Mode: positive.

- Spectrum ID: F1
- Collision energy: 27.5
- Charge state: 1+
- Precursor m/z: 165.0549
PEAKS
- 91.055	31 C7H7+ (C2H2O3 lost)
- 95.050	3 C6H7O+ (C3H2O2 lost)
- 101.009	4
- 119.020	7
- 119.050	56 C8H7O+ (CH2O2 lost)
- 123.045	5 C7H7O2+ (C2H2O lost)
- 142.035	5
- 147.044	100 C9H7O2+ (H2O lost)
- 165.055	2 C9H9O3+ precursor
//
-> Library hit: p-coumaric acid; C9H8O3; [M+H]+; c1cc(C=CC(=O)O)ccc1O. Could also be 3-hydroxycinnamic acid (O=C(O)C=Cc1cccc(O)c1).

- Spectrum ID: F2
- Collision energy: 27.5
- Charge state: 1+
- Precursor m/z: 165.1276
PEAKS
- 67.055	35 C5H7+ (C6H10O lost)
- 81.071	34 C6H9+ (C5H8O lost)
- 91.055	31 C7H7+ (C4H10O lost)
- 95.050	52 C6H7O+ (C5H10 lost)
- 95.086	33 C7H11+ (C4H6O lost)
- 105.070	24 C8H9+ (C3H8O lost)
- 107.086	45 C8H11+ (C3H6O lost)
- 109.065	29 C7H9O+ (C4H8 lost)
- 119.086	48 C9H11+ (C2H6O lost)
- 123.081	42 C8H11O+ (C3H6 lost)
- 123.117	32 C9H15+ (C2H2O lost)
- 147.044	27
- 147.080	26
- 165.128	100 C11H17O+ precursor
//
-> The ion is C11H17O+. (p = 1.00).

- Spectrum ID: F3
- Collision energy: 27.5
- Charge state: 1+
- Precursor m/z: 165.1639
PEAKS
- 55.055	7 C4H7+
- 57.071	7 C4H9+
- 67.055	41 C5H7+ (C7H14 lost)
- 69.071	9 C5H9+ (C7H12 lost)
- 79.055	4 C6H7+ (C6H14 lost)
- 81.071	37 C6H9+ (C6H12 lost)
- 91.055	4
- 93.070	4
- 95.086	64 C7H11+ (C5H10 lost)
- 109.102	100 C8H13+ (C4H8 lost)
- 123.117	28 C9H15+ (C3H6 lost)
- 147.044	7
- 150.104	7
- 165.164	12 C12H21+ precursor
//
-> The ion is C12H21+. (p = 1.00).

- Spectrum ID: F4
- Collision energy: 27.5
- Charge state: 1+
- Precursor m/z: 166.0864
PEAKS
- 93.070	2 C7H9+ (C2H3NO2 lost)
- 103.055	11 C8H7+ (CH5NO2 lost)
- 120.081	100 C8H10N+ (CH2O2 lost)
- 121.085	2
- 131.049	2 C9H7O+ (H2O + NH3 lost)
//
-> Neutral formula C9H11NO2 ([M+H]+); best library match Phenylalanine, SMILES NC(Cc1ccccc1)C(=O)O.

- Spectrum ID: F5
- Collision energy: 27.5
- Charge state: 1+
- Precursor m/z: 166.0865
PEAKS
- 79.055	2 C6H7+ (C3H5NO2 lost)
- 93.070	3 C7H9+ (C2H3NO2 lost)
- 103.055	12 C8H7+ (CH5NO2 lost)
- 107.050	2 C7H7O+ (C2H5NO lost)
- 120.081	100 C8H10N+ (CH2O2 lost)
- 131.049	2 C9H7O+ (H2O + NH3 lost)
- 166.086	5 C9H12NO2+ precursor
//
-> Putatively Phenylalanine (C9H11NO2, [M+H]+): c1cccc(CC(N)C(=O)O)c1.

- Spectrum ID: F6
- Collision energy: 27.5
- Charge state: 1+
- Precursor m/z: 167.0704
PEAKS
- 53.039	1 C4H5+
- 78.047	17 C6H6+•
- 79.055	2 C6H7+ (C3H4O3 lost)
- 95.050	2 C6H7O+ (C3H4O2 lost)
- 106.042	7 C7H6O+•
- 107.050	2 C7H7O+ (C2H4O2 lost)
- 122.037	2
- 123.044	28 C7H7O2+ (C2H4O lost)
- 124.052	6 C7H8O2+•
- 134.036	2
- 135.044	1 C8H7O2+ (CH4O lost)
- 151.039	5 C8H7O3+ (CH4 lost)
- 152.047	5 C8H8O3+•
- 167.070	100 C9H11O3+ precursor
//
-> The ion is C9H11O3+. (p = 1.00).
Candidates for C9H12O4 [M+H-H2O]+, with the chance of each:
- COc1cc(CO)cc(OC)c1O 0.29
- not listed 0.71

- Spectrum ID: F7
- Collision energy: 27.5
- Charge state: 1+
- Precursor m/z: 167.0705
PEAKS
- 78.047	15 C6H6+•
- 79.055	4 C6H7+ (C3H4O3 lost)
- 91.055	2 C7H7+ (C2H4O3 lost)
- 93.070	2 C7H9+ (C2H2O3 lost)
- 95.050	2 C6H7O+ (C3H4O2 lost)
- 106.042	7 C7H6O+•
- 107.050	2 C7H7O+ (C2H4O2 lost)
- 109.029	1 C6H5O2+ (C3H6O lost)
- 121.029	2 C7H5O2+ (C2H6O lost)
- 123.044	26 C7H7O2+ (C2H4O lost)
- 124.052	7 C7H8O2+•
- 151.039	5 C8H7O3+ (CH4 lost)
- 152.047	5 C8H8O3+•
- 167.070	100 C9H11O3+ precursor
//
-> The ion is C9H11O3+. (p = 1.00).
Candidates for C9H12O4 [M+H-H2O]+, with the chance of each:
- COc1cc(CO)cc(OC)c1O 0.29
- not listed 0.71

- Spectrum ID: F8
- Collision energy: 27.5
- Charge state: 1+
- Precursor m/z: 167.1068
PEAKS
- 55.055	13 C4H7+
- 69.071	45 C5H9+ (C5H6O2 lost)
- 79.055	25 C6H7+ (C4H8O2 lost)
- 81.071	17 C6H9+ (C4H6O2 lost)
- 91.055	16 C7H7+ (C3H8O2 lost)
- 93.070	81 C7H9+ (C3H6O2 lost)
- 95.086	15 C7H11+ (C3H4O2 lost)
- 97.065	10 C6H9O+ (C4H6O lost)
- 105.070	23 C8H9+ (C2H6O2 lost)
- 107.086	9 C8H11+ (C2H4O2 lost)
- 121.102	100 C9H13+ (CH2O2 lost)
- 123.044	12 C7H7O2+ (C3H8 lost)
- 149.096	16 C10H13O+ (H2O lost)
- 167.107	31 C10H15O2+ precursor
//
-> Ion C10H15O2+, likely [M+H]+ of C10H14O2; structure open. (p = 0.96).
Candidates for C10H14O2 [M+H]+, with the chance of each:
- Nepetalactone, CC1=COC(=O)C2C(C)CCC12 0.08
- 3-propan-2-ylidene-5-prop-1-en-2-yloxolan-2-one, C=C(C)C1CC(=C(C)C)C(=O)O1 0.08
- Mintlactone, CC1=C2CCC(C)CC2OC1=O 0.04
- 2,4-dimethyl-3-(2-methylprop-1-enyl)-2H-furan-5-one, CC(C)=CC1=C(C)C(=O)OC1C 0.04
- not listed 0.76

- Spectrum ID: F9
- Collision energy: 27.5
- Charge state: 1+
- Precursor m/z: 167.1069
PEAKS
- 67.055	47 C5H7+
- 79.055	65 C6H7+ (C4H8O2 lost)
- 81.071	39 C6H9+ (C4H6O2 lost)
- 83.050	21 C5H7O+ (C5H8O lost)
- 91.055	21 C7H7+ (C3H8O2 lost)
- 93.070	100 C7H9+ (C3H6O2 lost)
- 95.086	20 C7H11+ (C3H4O2 lost)
- 107.086	40 C8H11+ (C2H4O2 lost)
- 111.044	38 C6H7O2+ (C4H8 lost)
- 121.101	98 C9H13+ (CH2O2 lost)
- 123.045	22 C7H7O2+ (C3H8 lost)
- 125.060	19 C7H9O2+ (C3H6 lost)
- 149.096	38 C10H13O+ (H2O lost)
- 167.107	85 C10H15O2+ precursor
//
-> Ion C10H15O2+, likely [M+H]+ of C10H14O2; structure open. (p = 0.94).
Candidates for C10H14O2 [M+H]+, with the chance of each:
- Nepetalactone, CC1=COC(=O)C2C(C)CCC12 0.08
- 3-propan-2-ylidene-5-prop-1-en-2-yloxolan-2-one, C=C(C)C1CC(=C(C)C)C(=O)O1 0.08
- Mintlactone, CC1=C2CCC(C)CC2OC1=O 0.04
- 2,4-dimethyl-3-(2-methylprop-1-enyl)-2H-furan-5-one, CC(C)=CC1=C(C)C(=O)OC1C 0.04
- not listed 0.76

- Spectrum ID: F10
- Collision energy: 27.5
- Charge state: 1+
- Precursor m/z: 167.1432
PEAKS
- 55.055	40 C4H7+
- 67.055	26 C5H7+
- 69.071	86 C5H9+ (C6H10O lost)
- 79.055	38 C6H7+ (C5H12O lost)
- 81.071	82 C6H9+ (C5H10O lost)
- 83.086	58 C6H11+ (C5H8O lost)
- 91.055	21 C7H7+ (C4H12O lost)
- 93.070	100 C7H9+ (C4H10O lost)
- 95.086	43 C7H11+ (C4H8O lost)
- 107.086	96 C8H11+ (C3H8O lost)
- 111.081	38 C7H11O+ (C4H8 lost)
- 121.101	54 C9H13+ (C2H6O lost)
- 149.133	76 C11H17+ (H2O lost)
- 167.143	45 C11H19O+ precursor
//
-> The ion is C11H19O+. (p = 1.00).

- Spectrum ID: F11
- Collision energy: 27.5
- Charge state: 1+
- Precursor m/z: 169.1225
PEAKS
- 57.034	17 C3H5O+
- 59.050	16 C3H7O+
- 67.055	20 C5H7+
- 75.045	44 C3H7O2+ (C7H10 lost)
- 81.071	35 C6H9+ (C4H8O2 lost)
- 93.071	100 C7H9+ (C3H8O2 lost)
- 95.086	32 C7H11+ (C3H6O2 lost)
- 107.086	31 C8H11+ (C2H6O2 lost)
- 109.065	15 C7H9O+ (C3H8O lost)
- 109.102	36 C8H13+ (C2H4O2 lost)
- 133.101	21 C10H13+ (2 H2O lost)
- 141.055	19
- 151.112	43 C10H15O+ (H2O lost)
- 169.123	44 C10H17O2+ precursor
//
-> Ion C10H17O2+, likely [M+H]+ of C10H16O2; structure open. (p = 0.94).

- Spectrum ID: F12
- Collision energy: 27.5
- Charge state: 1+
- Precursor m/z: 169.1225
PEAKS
- 67.055	80 C5H7+
- 69.071	33 C5H9+
- 71.050	53 C4H7O+ (C6H10O lost)
- 81.071	100 C6H9+ (C4H8O2 lost)
- 85.066	66 C5H9O+ (C5H8O lost)
- 91.055	35 C7H7+ (C3H10O2 lost)
- 93.071	35 C7H9+ (C3H8O2 lost)
- 105.070	47 C8H9+ (C2H8O2 lost)
- 107.086	37 C8H11+ (C2H6O2 lost)
- 109.065	43 C7H9O+ (C3H8O lost)
- 109.102	57 C8H13+ (C2H4O2 lost)
- 123.117	42 C9H15+ (CH2O2 lost)
- 133.101	43 C10H13+ (2 H2O lost)
- 151.112	96 C10H15O+ (H2O lost)
//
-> The ion is C10H17O2+. (p = 1.00).

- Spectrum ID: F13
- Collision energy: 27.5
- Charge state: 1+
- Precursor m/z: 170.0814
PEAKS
- 56.966	18
- 81.034	7 C5H5O+ (C3H7NO2 lost)
- 98.976	10
- 107.013	7
- 109.029	9 C6H5O2+ (C2H7NO lost)
- 110.976	12
- 124.076	7 C7H10NO+ (CH2O2 lost)
- 127.039	6 C6H7O3+ (C2H5N lost)
- 128.986	12
- 134.060	69 C8H8NO+ (2 H2O lost)
- 147.014	8
- 152.071	100 C8H10NO2+ (H2O lost)
- 153.018	7
- 170.081	16 C8H12NO3+ precursor
//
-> Ion C8H12NO3+, likely [M+H]+ of C8H11NO3; structure open. (p = 0.90).
Candidates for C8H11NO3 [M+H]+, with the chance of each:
- pyridoxine, Cc1ncc(CO)c(CO)c1O 0.26
- 2,5-bis(hydroxymethyl)-4-methylpyridin-3-ol, Cc1c(CO)cnc(CO)c1O 0.05
- not listed 0.69

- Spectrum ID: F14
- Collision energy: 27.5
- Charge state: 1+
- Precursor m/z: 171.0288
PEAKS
- 53.040	6 C4H5+
- 69.034	7 C4H5O+
- 72.045	5
- 79.019	8
- 81.034	69 C5H5O+ (C2H2O4 lost)
- 97.029	6 C5H5O2+ (C2H2O3 lost)
- 107.013	79
- 109.029	100 C6H5O2+ (CH2O3 lost)
- 125.024	58 C6H5O3+ (CH2O2 lost)
- 127.039	71 C6H7O3+ (CO2 lost)
- 135.008	9
- 153.018	89 C7H5O4+ (H2O lost)
- 156.094	8
- 171.029	17 C7H7O5+ precursor
//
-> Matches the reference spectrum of Gallic acid. Formula C7H6O5, ion [M+H]+, structure O=C(O)c1cc(O)c(O)c(O)c1.

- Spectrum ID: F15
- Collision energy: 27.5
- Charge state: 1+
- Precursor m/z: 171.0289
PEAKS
- 55.055	8
- 69.034	9 C4H5O+
- 72.045	13
- 79.019	9
- 81.034	73 C5H5O+ (C2H2O4 lost)
- 84.081	9
- 89.072	8
- 107.013	85
- 109.029	100 C6H5O2+ (CH2O3 lost)
- 125.024	64 C6H5O3+ (CH2O2 lost)
- 127.039	75 C6H7O3+ (CO2 lost)
- 135.008	10
- 153.018	88 C7H5O4+ (H2O lost)
- 171.029	26 C7H7O5+ precursor
//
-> [M+H]+ of Gallic acid (C7H6O5); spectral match. Oc1cc(C(=O)O)cc(O)c1O.

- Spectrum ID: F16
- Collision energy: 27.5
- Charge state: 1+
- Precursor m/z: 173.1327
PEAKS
- 55.055	4 C4H7+
- 83.050	5
- 91.055	9 C7H7+ (C6H10 lost)
- 105.070	12 C8H9+ (C5H8 lost)
- 111.044	5
- 117.070	5 C9H9+ (C4H8 lost)
- 119.086	11 C9H11+ (C4H6 lost)
- 129.070	10 C10H9+ (C3H8 lost)
- 131.086	91 C10H11+ (C3H6 lost)
- 143.086	19 C11H11+ (C2H6 lost)
- 144.094	9
- 145.101	28 C11H13+ (C2H4 lost)
- 158.109	29 C12H14+•
- 173.133	100 C13H17+ precursor
//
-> The ion is C13H17+. (p = 1.00).

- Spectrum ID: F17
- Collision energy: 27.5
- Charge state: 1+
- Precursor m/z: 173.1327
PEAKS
- 55.055	8 C4H7+
- 83.050	8
- 91.055	11 C7H7+ (C6H10 lost)
- 105.070	13 C8H9+ (C5H8 lost)
- 111.044	9
- 117.070	6 C9H9+ (C4H8 lost)
- 119.086	14 C9H11+ (C4H6 lost)
- 129.070	9 C10H9+ (C3H8 lost)
- 131.086	82 C10H11+ (C3H6 lost)
- 143.086	21 C11H11+ (C2H6 lost)
- 144.094	8 C11H12+•
- 145.101	28 C11H13+ (C2H4 lost)
- 158.109	30 C12H14+•
- 173.133	100 C13H17+ precursor
//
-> The ion is C13H17+. (p = 1.00).

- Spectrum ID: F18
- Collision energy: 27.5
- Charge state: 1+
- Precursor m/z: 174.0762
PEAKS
- 57.034	9 C3H5O+
- 60.045	42 C2H6NO+
- 69.034	19 C4H5O+
- 84.045	32 C4H6NO+ (C3H6O3 lost)
- 85.029	14 C4H5O2+ (C3H7NO2 lost)
- 91.055	8
- 96.045	14 C5H6NO+ (C2H6O3 lost)
- 97.029	100 C5H5O2+ (C2H7NO2 lost)
- 98.985	14
- 102.056	9 C4H8NO2+ (C3H4O2 lost)
- 114.055	34 C5H8NO2+ (C2H4O2 lost)
- 119.086	8
- 146.060	21
- 174.076	69 C7H12NO4+ precursor
//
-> The ion is C7H12NO4+. (p = 1.00).

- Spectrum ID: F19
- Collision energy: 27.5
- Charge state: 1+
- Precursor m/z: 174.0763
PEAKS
- 57.034	11 C3H5O+
- 60.045	40 C2H6NO+
- 69.034	19 C4H5O+
- 84.045	42 C4H6NO+ (C3H6O3 lost)
- 85.029	18 C4H5O2+ (C3H7NO2 lost)
- 96.045	16 C5H6NO+ (C2H6O3 lost)
- 97.029	100 C5H5O2+ (C2H7NO2 lost)
- 98.985	29
- 105.070	14
- 114.055	33 C5H8NO2+ (C2H4O2 lost)
- 115.039	11 C5H7O3+ (C2H5NO lost)
- 119.086	26
- 133.101	18
- 174.076	69 C7H12NO4+ precursor
//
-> The ion is C7H12NO4+. Class: Organooxygen compounds. (p = 1.00).

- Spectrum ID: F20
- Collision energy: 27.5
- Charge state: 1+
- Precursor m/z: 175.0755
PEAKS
- 91.055	44 C7H7+ (C4H4O2 lost)
- 98.985	57
- 105.070	45 C8H9+ (C3H2O2 lost)
- 107.050	31 C7H7O+ (C4H4O lost)
- 119.086	41 C9H11+ (C2O2 lost)
- 129.070	23 C10H9+ (CH2O2 lost)
- 130.065	19
- 132.057	16 C9H8O+•
- 133.065	88 C9H9O+ (C2H2O lost)
- 133.101	21
- 147.044	81 C9H7O2+ (C2H4 lost)
- 147.081	56 C10H11O+ (CO lost)
- 160.052	26 C10H8O2+•
- 175.075	100 C11H11O2+ precursor
//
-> The ion is C11H11O2+. (p = 1.00).

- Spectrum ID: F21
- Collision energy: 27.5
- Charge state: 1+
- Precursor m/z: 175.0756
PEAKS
- 91.055	58 C7H7+ (C4H4O2 lost)
- 98.985	50
- 104.063	24 C8H8+•
- 105.070	24 C8H9+ (C3H2O2 lost)
- 115.055	43 C9H7+ (C2H4O2 lost)
- 117.070	30 C9H9+ (C2H2O2 lost)
- 119.086	92 C9H11+ (C2O2 lost)
- 128.062	20 C10H8+•
- 129.070	22 C10H9+ (CH2O2 lost)
- 132.057	69 C9H8O+•
- 133.101	43
- 147.081	59 C10H11O+ (CO lost)
- 160.052	50 C10H8O2+•
- 175.076	100 C11H11O2+ precursor
//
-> The ion is C11H11O2+. (p = 1.00).
Candidates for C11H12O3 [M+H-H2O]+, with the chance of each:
- 2-methoxy-6-[(E)-prop-1-enyl]benzoic acid, CC=Cc1cccc(OC)c1C(=O)O 0.08
- 5-methoxy-1,2-dihydronaphthalene-1,2-diol, COc1cccc2c1C=CC(O)C2O 0.06
- 4-hydroxy-5-methoxy-3,4-dihydro-2H-naphthalen-1-one, COc1cccc2c1C(O)CCC2=O 0.04
- Dehydrozingerone, COc1cc(C=CC(C)=O)ccc1O 0.04
- not listed 0.78

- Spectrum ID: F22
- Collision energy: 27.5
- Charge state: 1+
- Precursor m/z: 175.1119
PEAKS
- 57.034	100 C3H5O+
- 81.071	8 C6H9+ (C6H6O lost)
- 91.055	28 C7H7+ (C5H8O lost)
- 98.985	61
- 105.070	25 C8H9+ (C4H6O lost)
- 117.070	8 C9H9+ (C3H6O lost)
- 119.086	93 C9H11+ (C3H4O lost)
- 129.070	11 C10H9+ (C2H6O lost)
- 133.101	26 C10H13+ (C2H2O lost)
- 142.078	8
- 147.081	12 C10H11O+ (C2H4 lost)
- 147.117	12 C11H15+ (CO lost)
- 157.101	12 C12H13+ (H2O lost)
- 175.112	78 C12H15O+ precursor
//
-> The ion is C12H15O+. (p = 1.00).

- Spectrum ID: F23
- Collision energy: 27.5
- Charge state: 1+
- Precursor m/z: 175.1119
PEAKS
- 57.034	100 C3H5O+
- 79.055	3
- 91.055	13 C7H7+ (C5H8O lost)
- 98.985	47
- 105.070	8 C8H9+ (C4H6O lost)
- 117.071	5 C9H9+ (C3H6O lost)
- 119.086	50 C9H11+ (C3H4O lost)
- 129.070	4
- 133.101	8 C10H13+ (C2H2O lost)
- 142.078	4
- 147.080	4
- 147.117	5 C11H15+ (CO lost)
- 157.101	5 C12H13+ (H2O lost)
- 175.112	38 C12H15O+ precursor
//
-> The ion is C12H15O+. (p = 1.00).

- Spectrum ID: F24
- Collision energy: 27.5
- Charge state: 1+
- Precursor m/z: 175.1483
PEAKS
- 55.055	7 C4H7+
- 69.071	16 C5H9+
- 81.071	17 C6H9+ (C7H10 lost)
- 91.055	13 C7H7+ (C6H12 lost)
- 93.071	6 C7H9+ (C6H10 lost)
- 95.086	13 C7H11+ (C6H8 lost)
- 98.985	15
- 105.070	32 C8H9+ (C5H10 lost)
- 107.086	7 C8H11+ (C5H8 lost)
- 119.086	81 C9H11+ (C4H8 lost)
- 133.101	100 C10H13+ (C3H6 lost)
- 145.101	7 C11H13+ (C2H6 lost)
- 147.117	15 C11H15+ (C2H4 lost)
- 175.148	80 C13H19+ precursor
//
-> The ion is C13H19+. (p = 1.00).
Candidates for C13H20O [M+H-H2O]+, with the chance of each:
- 2,5,5-trimethyl-1,3,6,7-tetrahydronaphthalen-2-ol, CC1(O)CC=C2C(=CCCC2(C)C)C1 0.12
- CC1=CC2=CC(O)CC(C)(C)C2CC1 (in silico) 0.03
- not listed 0.85

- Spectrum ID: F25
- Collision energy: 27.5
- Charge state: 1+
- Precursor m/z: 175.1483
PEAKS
- 55.055	5 C4H7+
- 69.071	11 C5H9+
- 81.071	22 C6H9+ (C7H10 lost)
- 91.055	11 C7H7+ (C6H12 lost)
- 93.071	7 C7H9+ (C6H10 lost)
- 95.086	16 C7H11+ (C6H8 lost)
- 98.985	6
- 105.070	33 C8H9+ (C5H10 lost)
- 107.086	9 C8H11+ (C5H8 lost)
- 119.086	69 C9H11+ (C4H8 lost)
- 131.086	5 C10H11+ (C3H8 lost)
- 133.101	100 C10H13+ (C3H6 lost)
- 147.117	12 C11H15+ (C2H4 lost)
- 175.148	75 C13H19+ precursor
//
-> The ion is C13H19+. (p = 1.00).
Candidates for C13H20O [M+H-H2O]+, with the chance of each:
- 2,5,5-trimethyl-1,3,6,7-tetrahydronaphthalen-2-ol, CC1(O)CC=C2C(=CCCC2(C)C)C1 0.12
- CC1=CC2=CC(O)CC(C)(C)C2CC1 (in silico) 0.03
- not listed 0.85

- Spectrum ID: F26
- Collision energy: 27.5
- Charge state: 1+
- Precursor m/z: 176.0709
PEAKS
- 89.039	2
- 91.055	2
- 98.985	3
- 103.055	2
- 117.034	4
- 120.081	14 C8H10N+ (C2O2 lost)
- 130.065	100 C9H8N+ (CH2O2 lost)
- 131.069	3
- 132.045	18 C8H6NO+ (C2H4O lost)
- 145.029	5 C9H5O2+ (CH5N lost)
- 148.076	16 C9H10NO+ (CO lost)
- 149.060	2
- 158.060	23 C10H8NO+ (H2O lost)
- 176.071	8 C10H10NO2+ precursor
//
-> Ion C10H10NO2+, likely [M+H]+ of C10H9NO2; structure open. (p = 0.92).

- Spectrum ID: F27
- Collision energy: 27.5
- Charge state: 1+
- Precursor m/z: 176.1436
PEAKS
- 91.055	1
- 93.070	1
- 98.985	2
- 106.074	1
- 107.086	1
- 117.034	1
- 118.065	28 C8H8N+ (C4H10 lost)
- 121.102	1
- 132.081	8 C9H10N+ (C3H8 lost)
- 133.089	4
- 134.096	1 C9H12N+ (C3H6 lost)
- 145.029	1
- 146.097	9 C10H12N+ (C2H6 lost)
- 176.143	100 C12H18N+ precursor
//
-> The ion is C12H18N+. (p = 0.99).

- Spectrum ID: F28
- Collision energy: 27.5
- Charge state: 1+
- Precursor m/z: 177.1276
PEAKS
- 79.055	32 C6H7+ (C6H10O lost)
- 81.071	24 C6H9+ (C6H8O lost)
- 89.039	33 C7H5+ (C5H12O lost)
- 91.055	32 C7H7+ (C5H10O lost)
- 93.070	78 C7H9+ (C5H8O lost)
- 105.070	25 C8H9+ (C4H8O lost)
- 107.086	89 C8H11+ (C4H6O lost)
- 117.034	60
- 119.086	26 C9H11+ (C3H6O lost)
- 121.101	54 C9H13+ (C3H4O lost)
- 145.029	69
- 149.133	30 C11H17+ (CO lost)
- 159.117	33 C12H15+ (H2O lost)
- 177.128	100 C12H17O+ precursor
//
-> The ion is C12H17O+. (p = 1.00).

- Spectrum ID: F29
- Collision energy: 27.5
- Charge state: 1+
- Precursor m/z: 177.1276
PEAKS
- 55.055	66 C4H7+
- 79.055	78 C6H7+ (C6H10O lost)
- 81.071	42 C6H9+ (C6H8O lost)
- 83.086	35 C6H11+ (C6H6O lost)
- 91.055	55 C7H7+ (C5H10O lost)
- 93.070	92 C7H9+ (C5H8O lost)
- 98.985	64
- 105.070	37 C8H9+ (C4H8O lost)
- 107.086	92 C8H11+ (C4H6O lost)
- 117.070	33 C9H9+ (C3H8O lost)
- 131.086	41 C10H11+ (C2H6O lost)
- 135.081	45 C9H11O+ (C3H6 lost)
- 159.117	36 C12H15+ (H2O lost)
- 177.128	100 C12H17O+ precursor
//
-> The ion is C12H17O+. (p = 1.00).

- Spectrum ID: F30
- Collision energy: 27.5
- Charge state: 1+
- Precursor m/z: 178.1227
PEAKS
- 117.070	1
- 118.065	8 C8H8N+ (C3H8O lost)
- 119.073	11 C8H9N+•
- 132.081	1
- 134.097	63 C9H12N+ (C2H4O lost)
- 135.100	1
- 162.091	3 C10H12NO+ (CH4 lost)
- 178.123	100 C11H16NO+ precursor
//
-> Ion C11H16NO+, likely [M+H]+ of C11H15NO; structure open. (p = 0.93).

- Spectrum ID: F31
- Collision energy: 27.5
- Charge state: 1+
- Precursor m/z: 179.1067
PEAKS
- 79.055	12 C6H7+
- 81.071	18 C6H9+ (C5H6O2 lost)
- 91.055	29 C7H7+ (C4H8O2 lost)
- 93.070	23 C7H9+ (C4H6O2 lost)
- 95.086	13 C7H11+ (C4H4O2 lost)
- 105.070	85 C8H9+ (C3H6O2 lost)
- 107.086	13 C8H11+ (C3H4O2 lost)
- 109.065	7 C7H9O+ (C4H6O lost)
- 119.086	10 C9H11+ (C2H4O2 lost)
- 123.081	13 C8H11O+ (C3H4O lost)
- 133.101	100 C10H13+ (CH2O2 lost)
- 151.112	6 C10H15O+ (CO lost)
- 161.096	13 C11H13O+ (H2O lost)
- 179.107	14 C11H15O2+ precursor
//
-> The ion is C11H15O2+. (p = 1.00).

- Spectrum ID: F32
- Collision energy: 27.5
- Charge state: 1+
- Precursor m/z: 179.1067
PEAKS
- 67.055	9 C5H7+
- 79.055	8 C6H7+
- 81.071	13 C6H9+ (C5H6O2 lost)
- 91.055	21 C7H7+ (C4H8O2 lost)
- 93.071	13 C7H9+ (C4H6O2 lost)
- 95.086	23 C7H11+ (C4H4O2 lost)
- 105.070	100 C8H9+ (C3H6O2 lost)
- 107.086	9 C8H11+ (C3H4O2 lost)
- 109.102	9 C8H13+ (C3H2O2 lost)
- 119.086	9 C9H11+ (C2H4O2 lost)
- 123.081	18 C8H11O+ (C3H4O lost)
- 123.117	9 C9H15+ (C2O2 lost)
- 133.101	87 C10H13+ (CH2O2 lost)
- 179.107	9 C11H15O2+ precursor
//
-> The ion is C11H15O2+. (p = 1.00).

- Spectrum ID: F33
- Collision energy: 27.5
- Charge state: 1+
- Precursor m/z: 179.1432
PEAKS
- 67.055	41 C5H7+
- 79.055	31 C6H7+
- 81.071	100 C6H9+ (C6H10O lost)
- 91.055	35 C7H7+ (C5H12O lost)
- 93.070	43 C7H9+ (C5H10O lost)
- 95.086	78 C7H11+ (C5H8O lost)
- 105.070	56 C8H9+ (C4H10O lost)
- 107.086	19 C8H11+ (C4H8O lost)
- 119.086	63 C9H11+ (C3H8O lost)
- 121.101	20 C9H13+ (C3H6O lost)
- 133.101	52 C10H13+ (C2H6O lost)
- 135.117	35 C10H15+ (C2H4O lost)
- 161.133	97 C12H17+ (H2O lost)
- 179.143	92 C12H19O+ precursor
//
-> The ion is C12H19O+. (p = 1.00).
Candidates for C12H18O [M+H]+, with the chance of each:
- 2-(cyclohexen-1-yl)cyclohexan-1-one, O=C1CCCCC1C1=CCCCC1 0.11
- not listed 0.89

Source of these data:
Species named by the depositors: Toxicodendron succedaneum
Mass spectrometer: Q Exactive
Project: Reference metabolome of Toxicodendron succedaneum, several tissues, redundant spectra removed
